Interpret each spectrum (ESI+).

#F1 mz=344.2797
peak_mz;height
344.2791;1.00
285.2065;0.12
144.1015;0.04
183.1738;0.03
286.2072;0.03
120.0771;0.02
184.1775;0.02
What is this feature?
Fragments: 285.2065 C16H29O4+, 183.1738 C12H23O+, 144.1015 C7H14NO2+. The ion is C19H38NO4+. Class: Fatty Acyls. tR 5.5 min.

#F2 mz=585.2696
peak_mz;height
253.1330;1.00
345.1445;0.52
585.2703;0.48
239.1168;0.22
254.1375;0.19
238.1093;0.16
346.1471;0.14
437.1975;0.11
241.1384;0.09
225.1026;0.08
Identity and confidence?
Assigned ions: 345.1445 C18H21N2O5+, 253.1330 C16H17N2O+, 241.1384 C8H21N2O6+, 239.1168 C15H15N2O+. C33H37N4O6+; most likely C33H36N4O6 as [M+H]+. No structure assigned. Class: Tetrapyrroles and derivatives. tR 5.8 min.
Structure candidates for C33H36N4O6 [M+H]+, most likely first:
  C=CC1=C(C)C(=Cc2[nH]c(Cc3[nH]c(C=C4NC(=O)C(C)=C4CCC(=O)O)c(CCC(=O)O)c3C)c(C)c2C=C)NC1=O (7%)
  C=CC1=C(C)C(=O)NC1=Cc1[nH]c(Cc2[nH]c(C=C3NC(=O)C(C)=C3CCC(=O)O)c(CCC(=O)O)c2C)c(C)c1C=C (6%)
  C=CC1=C(C)C(=O)NC1=Cc1[nH]c(Cc2[nH]c(C=C3NC(=O)C(C)=C3CCC(=O)O)c(CCC(=O)O)c2C)c(C=C)c1C (5%)
  not listed (82%)

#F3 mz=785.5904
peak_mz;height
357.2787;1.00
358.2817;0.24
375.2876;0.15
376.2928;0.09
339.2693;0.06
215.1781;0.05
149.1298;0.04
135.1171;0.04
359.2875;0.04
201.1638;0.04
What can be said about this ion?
Main product ions: 375.2876 C24H39O3+, 357.2787 C24H37O2+, 339.2693 C24H35O+, 215.1781 C16H23+. The ion is C48H81O8+. Class: Steroids and steroid derivatives. tR 5.9 min.
Structure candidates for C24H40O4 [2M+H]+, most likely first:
  ChenoDeoxyCholic acid, CC(CCC(=O)O)C1CCC2C3C(O)CC4CC(O)CCC4(C)C3CCC12C (30%)
  Hyodeoxycholic acid, CC(CCC(=O)O)C1CCC2C3CC(O)C4CC(O)CCC4(C)C3CCC12C (6%)
  not listed (64%)

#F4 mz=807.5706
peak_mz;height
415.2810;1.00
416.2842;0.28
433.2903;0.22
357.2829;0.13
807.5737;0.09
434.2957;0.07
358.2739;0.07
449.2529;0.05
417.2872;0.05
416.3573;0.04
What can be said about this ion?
The ion is C48H80NaO8+. Class: Steroids and steroid derivatives. tR 5.9 min.

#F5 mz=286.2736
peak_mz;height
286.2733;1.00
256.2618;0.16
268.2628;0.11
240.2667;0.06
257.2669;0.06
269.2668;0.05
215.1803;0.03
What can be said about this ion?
Assigned ions: 268.2628 C17H34NO+, 256.2618 C16H34NO+. C17H36NO2+; most likely C17H35NO2 as [M+H]+. No structure assigned. tR 6.0 min.
Structure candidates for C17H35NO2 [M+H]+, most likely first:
  3-dehydro-15-methylhexadecasphinganine, CC(C)CCCCCCCCCCCC(=O)C(N)CO (15%)
  not listed (85%)

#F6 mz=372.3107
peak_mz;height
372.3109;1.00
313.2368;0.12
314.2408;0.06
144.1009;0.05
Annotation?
Peaks explained: 313.2368 C18H33O4+, 144.1009 C7H14NO2+. The ion is C21H42NO4+. tR 6.4 min.

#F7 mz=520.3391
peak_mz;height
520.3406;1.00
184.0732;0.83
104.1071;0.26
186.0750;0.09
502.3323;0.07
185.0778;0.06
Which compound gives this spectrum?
Fragment formulas: 184.0732 C5H15NO4P+, 104.1071 C5H14NO+. LPC 18:2, C26H50NO7P, [M+H]+; lysophosphatidylcholine by its class-specific fragments. Double-bond position and branching are not determined. tR 6.5 min.

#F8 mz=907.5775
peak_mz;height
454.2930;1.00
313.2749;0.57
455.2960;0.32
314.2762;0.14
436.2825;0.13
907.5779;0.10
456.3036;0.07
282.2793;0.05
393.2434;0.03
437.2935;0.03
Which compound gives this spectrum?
The ion is C42H89N2O14P2+. Class: Glycerophospholipids. tR 6.8 min.

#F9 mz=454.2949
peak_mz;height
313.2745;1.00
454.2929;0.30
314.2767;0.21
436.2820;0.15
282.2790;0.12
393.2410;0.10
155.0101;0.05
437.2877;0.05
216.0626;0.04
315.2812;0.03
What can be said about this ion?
Peaks explained: 436.2820 C21H43NO6P+, 313.2745 C19H37O3+, 282.2790 C18H36NO+. LPE 16:0, C21H44NO7P, [M+H]+; lysophosphatidylethanolamine by its class-specific fragments. The spectrum gives chain length, not branching or attachment site. tR 6.8 min.

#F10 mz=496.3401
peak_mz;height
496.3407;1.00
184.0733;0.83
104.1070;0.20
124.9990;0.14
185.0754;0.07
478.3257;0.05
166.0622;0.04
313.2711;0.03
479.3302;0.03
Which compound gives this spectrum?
Peaks explained: 184.0733 C5H15NO4P+, 104.1070 C5H14NO+. lysophosphatidylcholine; LPC 16:0; C24H50NO7P; [M+H]+. Branching and the place of the chain on the backbone are not determined. tR 6.9 min.

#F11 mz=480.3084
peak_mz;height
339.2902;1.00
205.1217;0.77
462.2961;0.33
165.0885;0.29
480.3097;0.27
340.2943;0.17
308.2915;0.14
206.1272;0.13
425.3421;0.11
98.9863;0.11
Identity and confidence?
Main product ions: 462.2961 C23H45NO6P+, 339.2902 C21H39O3+, 205.1217 C13H17O2+. Lipid: LPE 18:1 (C23H46NO7P, [M+H]+). The chain is known only by its carbons and double bonds. tR 7.1 min.

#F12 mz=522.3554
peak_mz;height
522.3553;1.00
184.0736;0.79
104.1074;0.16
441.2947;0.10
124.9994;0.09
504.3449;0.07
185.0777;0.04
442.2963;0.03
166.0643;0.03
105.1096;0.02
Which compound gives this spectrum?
Peaks explained: 441.2947 C21H46O7P+, 184.0736 C5H15NO4P+, 104.1074 C5H14NO+. Fragments are those of a lysophosphatidylcholine. Mass fits LPC 18:1, C26H52NO7P, as [M+H]+. The chain is known only by its carbons and double bonds. tR 7.2 min.

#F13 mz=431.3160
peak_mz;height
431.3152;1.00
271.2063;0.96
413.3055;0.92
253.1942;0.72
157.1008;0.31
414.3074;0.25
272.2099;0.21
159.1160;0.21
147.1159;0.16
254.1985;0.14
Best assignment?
Peaks explained: 413.3055 C27H41O3+, 271.2063 C19H27O+. The ion is C27H43O4+. Class: Steroids and steroid derivatives. tR 7.2 min.

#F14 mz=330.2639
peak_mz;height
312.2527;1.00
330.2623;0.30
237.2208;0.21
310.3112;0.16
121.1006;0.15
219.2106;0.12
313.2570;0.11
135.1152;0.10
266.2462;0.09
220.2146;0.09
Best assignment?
Assigned ions: 312.2527 C18H34NO3+, 237.2208 C16H29O+. C18H36NO4+; most likely C18H35NO4 as [M+H]+. No structure assigned. Class: Carboxylic acids and derivatives. tR 7.4 min.
Structure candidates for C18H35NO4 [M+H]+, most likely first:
  3-hydroxyhexadecanoyl glycine, CCCCCCCCCCCCCC(O)CC(=O)NCC(=O)O (30%)
  not listed (70%)

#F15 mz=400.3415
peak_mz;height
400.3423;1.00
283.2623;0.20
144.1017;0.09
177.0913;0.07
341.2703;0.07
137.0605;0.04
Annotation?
Fragment formulas: 283.2623 C18H35O2+, 144.1017 C7H14NO2+. The ion is C23H46NO4+. Class: Fatty Acyls. tR 7.5 min.

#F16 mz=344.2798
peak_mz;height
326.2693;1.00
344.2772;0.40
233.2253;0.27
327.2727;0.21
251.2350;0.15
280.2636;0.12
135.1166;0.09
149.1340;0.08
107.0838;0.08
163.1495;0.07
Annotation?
Fragment formulas: 326.2693 C19H36NO3+, 251.2350 C17H31O+, 233.2253 C17H29+. The ion is C19H38NO4+. Class: Carboxylic acids and derivatives. tR 7.8 min.

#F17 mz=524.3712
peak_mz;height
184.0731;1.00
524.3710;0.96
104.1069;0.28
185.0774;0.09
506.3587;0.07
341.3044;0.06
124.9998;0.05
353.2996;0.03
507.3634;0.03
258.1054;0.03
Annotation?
Fragment formulas: 506.3587 C26H53NO6P+, 341.3044 C21H41O3+, 184.0731 C5H15NO4P+, 124.9998 C2H6O4P+, 104.1069 C5H14NO+. Fragments are those of a lysophosphatidylcholine. Mass fits LPC 18:0, C26H54NO7P, as [M+H]+. tR 8.0 min.

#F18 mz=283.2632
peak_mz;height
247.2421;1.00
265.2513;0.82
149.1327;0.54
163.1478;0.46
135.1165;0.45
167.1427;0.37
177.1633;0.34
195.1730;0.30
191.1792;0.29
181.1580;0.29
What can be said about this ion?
Assigned ions: 265.2513 C18H33O+, 247.2421 C18H31+, 195.1730 C13H23O+, 167.1427 C11H19O+, 149.1327 C11H17+, 135.1165 C10H15+. The ion is C18H35O2+. tR 8.1 min.

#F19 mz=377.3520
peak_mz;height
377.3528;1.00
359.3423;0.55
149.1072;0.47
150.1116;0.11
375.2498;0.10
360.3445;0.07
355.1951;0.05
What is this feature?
Fragments: 359.3423 C24H43N2+, 149.1072 C9H13N2+. C24H45N2O+; most likely C24H44N2O as [M+H]+. No structure assigned. tR 8.2 min.

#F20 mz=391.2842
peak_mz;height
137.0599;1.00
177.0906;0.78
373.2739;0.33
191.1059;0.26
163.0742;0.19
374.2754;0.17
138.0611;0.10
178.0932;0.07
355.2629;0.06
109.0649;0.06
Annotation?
Main product ions: 373.2739 C24H37O3+, 355.2629 C24H35O2+, 191.1059 C12H15O2+, 177.0906 C11H13O2+, 163.0742 C10H11O2+, 137.0599 C8H9O2+. The ion is C24H39O4+. tR 8.4 min.

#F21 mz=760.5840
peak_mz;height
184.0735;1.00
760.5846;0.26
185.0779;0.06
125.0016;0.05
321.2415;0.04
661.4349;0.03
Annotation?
Lipid: PC 34:1 (C42H82NO8P, [M+H]+). Sum composition; the individual chains are not resolved. tR 8.4 min.

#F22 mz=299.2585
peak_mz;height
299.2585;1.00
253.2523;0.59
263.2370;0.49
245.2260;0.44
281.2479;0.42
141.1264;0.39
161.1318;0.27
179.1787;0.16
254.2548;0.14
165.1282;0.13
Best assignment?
Peaks explained: 281.2479 C18H33O2+, 263.2370 C18H31O+, 253.2523 C17H33O+, 245.2260 C18H29+, 161.1318 C12H17+, 141.1264 C9H17O+. The ion is C18H35O3+. tR 8.4 min.

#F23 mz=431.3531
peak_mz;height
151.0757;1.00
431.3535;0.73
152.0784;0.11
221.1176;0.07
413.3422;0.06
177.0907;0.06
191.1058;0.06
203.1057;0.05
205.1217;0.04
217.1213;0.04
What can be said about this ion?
Fragments: 413.3422 C28H45O2+, 221.1176 C13H17O3+, 151.0757 C9H11O2+. The ion is C28H47O3+. Class: Prenol lipids. tR 8.6 min.

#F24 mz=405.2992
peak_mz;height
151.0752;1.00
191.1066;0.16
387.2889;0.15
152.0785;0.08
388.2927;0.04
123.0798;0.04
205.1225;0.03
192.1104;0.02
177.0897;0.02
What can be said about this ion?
Fragment formulas: 387.2889 C25H39O3+, 191.1066 C12H15O2+, 151.0752 C9H11O2+. The ion is C25H41O4+. Class: Prenol lipids. tR 8.8 min.

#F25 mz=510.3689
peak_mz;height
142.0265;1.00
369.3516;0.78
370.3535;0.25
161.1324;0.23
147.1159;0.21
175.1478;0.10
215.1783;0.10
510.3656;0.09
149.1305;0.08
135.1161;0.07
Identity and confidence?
Peaks explained: 369.3516 C27H45+, 215.1783 C16H23+, 175.1478 C13H19+, 161.1324 C12H17+, 147.1159 C11H15+, 142.0265 C2H9NO4P+. Level 3: C29H52NO4P | [M+H]+ | CC(C)CCCC(C)C1CCC2C3CC=C4CC(OP(=O)(O)OCCN)CCC4(C)C3CCC12C or isomer. tR 8.8 min.

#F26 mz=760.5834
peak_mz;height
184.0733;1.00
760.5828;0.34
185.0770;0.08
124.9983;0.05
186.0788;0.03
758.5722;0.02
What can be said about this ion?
Lipid: PC 34:1 (C42H82NO8P, [M+H]+). Only the total of carbons and double bonds is known. tR 8.9 min.

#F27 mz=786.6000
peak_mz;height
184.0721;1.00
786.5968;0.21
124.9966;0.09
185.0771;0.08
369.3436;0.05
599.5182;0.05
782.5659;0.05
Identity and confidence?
Main product ions: 599.5182 C36H72O4P+, 184.0721 C5H15NO4P+. [M+H]+ of PC 36:2, C44H84NO8P (rule-based lipid annotation). Only the total of carbons and double bonds is known. tR 9.2 min.

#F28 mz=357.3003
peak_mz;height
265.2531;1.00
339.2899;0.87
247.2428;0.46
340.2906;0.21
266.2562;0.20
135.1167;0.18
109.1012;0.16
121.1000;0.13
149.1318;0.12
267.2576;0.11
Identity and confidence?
Losses: H2O (water) to 339.2899. Tentative: MG 18:1 (C21H40O4, [M+H]+). The chain is known only by its carbons and double bonds. (monoacylglycerol). tR 9.3 min.

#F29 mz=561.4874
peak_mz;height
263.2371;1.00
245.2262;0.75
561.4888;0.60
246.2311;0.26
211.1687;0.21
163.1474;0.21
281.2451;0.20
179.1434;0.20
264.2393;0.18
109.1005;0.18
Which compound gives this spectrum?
Assigned ions: 263.2371 C18H31O+, 245.2262 C18H29+, 211.1687 C13H23O2+, 163.1474 C12H19+. The ion is C36H65O4+. Class: Fatty Acyls. tR 9.5 min.

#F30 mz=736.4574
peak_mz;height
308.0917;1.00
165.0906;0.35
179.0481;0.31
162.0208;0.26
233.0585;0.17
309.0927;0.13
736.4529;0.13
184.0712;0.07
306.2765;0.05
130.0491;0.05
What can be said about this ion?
Assigned ions: 184.0712 C7H10N3O3+, 165.0906 C10H13O2+, 130.0491 C5H8NO3+. The ion is C39H66N3O8S+. tR 9.6 min.

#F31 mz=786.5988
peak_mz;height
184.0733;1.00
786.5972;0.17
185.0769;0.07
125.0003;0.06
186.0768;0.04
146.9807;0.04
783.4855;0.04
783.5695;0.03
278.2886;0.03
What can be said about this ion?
Fragments: 184.0733 C5H15NO4P+, 125.0003 C2H6O4P+. The ion is C44H85NO8P+. Class: Glycerophospholipids. tR 9.8 min.

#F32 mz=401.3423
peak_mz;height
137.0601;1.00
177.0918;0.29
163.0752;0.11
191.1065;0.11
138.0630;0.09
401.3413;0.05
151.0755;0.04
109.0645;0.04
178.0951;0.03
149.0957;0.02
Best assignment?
Fragments: 163.0752 C10H11O2+, 137.0601 C8H9O2+. The ion is C27H45O2+. Class: Prenol lipids. tR 9.9 min.
Structure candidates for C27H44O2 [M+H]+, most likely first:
  CC(=CCCC1(C)CCc2cc(O)cc(C)c2O1)CCCC(C)CCCC(C)C (30%)
  not listed (70%)

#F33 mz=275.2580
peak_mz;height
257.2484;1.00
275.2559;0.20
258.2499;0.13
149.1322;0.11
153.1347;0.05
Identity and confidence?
Assigned ions: 257.2484 C16H33O2+, 149.1322 C11H17+. The ion is C16H35O3+. tR 10.0 min.

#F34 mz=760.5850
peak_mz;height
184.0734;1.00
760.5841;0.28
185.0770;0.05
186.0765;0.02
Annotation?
C42H83NO8P+; most likely C42H82NO8P as [M+H]+. No structure assigned. Class: Glycerophospholipids. tR 10.0 min.

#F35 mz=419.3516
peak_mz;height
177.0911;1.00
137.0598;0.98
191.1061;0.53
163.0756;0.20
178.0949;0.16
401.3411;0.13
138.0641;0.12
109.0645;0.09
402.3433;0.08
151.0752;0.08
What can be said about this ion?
Assigned ions: 191.1061 C12H15O2+, 177.0911 C11H13O2+, 163.0756 C10H11O2+, 137.0598 C8H9O2+. The ion is C27H47O3+. Class: Prenol lipids. tR 10.1 min.

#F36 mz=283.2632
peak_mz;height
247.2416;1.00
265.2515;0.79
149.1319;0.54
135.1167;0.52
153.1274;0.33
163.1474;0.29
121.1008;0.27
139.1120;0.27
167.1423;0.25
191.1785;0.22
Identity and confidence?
Fragments: 265.2515 C18H33O+, 247.2416 C18H31+. The ion is C18H35O2+. tR 10.1 min.

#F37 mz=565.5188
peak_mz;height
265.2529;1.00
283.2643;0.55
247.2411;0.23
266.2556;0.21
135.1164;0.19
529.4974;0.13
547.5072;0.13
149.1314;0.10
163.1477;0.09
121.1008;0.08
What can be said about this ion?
The ion is C36H69O4+. Class: Fatty Acyls. tR 10.2 min.

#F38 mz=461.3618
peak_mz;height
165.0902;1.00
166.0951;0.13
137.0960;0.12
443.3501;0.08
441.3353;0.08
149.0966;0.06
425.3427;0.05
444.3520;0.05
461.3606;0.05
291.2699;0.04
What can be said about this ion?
Fragment formulas: 443.3501 C29H47O3+, 165.0902 C10H13O2+, 149.0966 C10H13O+, 137.0960 C9H13O+. Best ion formula, uncertain: C29H49O4+. Class: Prenol lipids. tR 10.3 min.

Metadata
Sample origin: Homo sapiens
Mass spectrometer: maXis
Study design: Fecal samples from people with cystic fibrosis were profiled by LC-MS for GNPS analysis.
Clinical group: cystic fibrosis
Material: feces
Data set: CF Fecal study
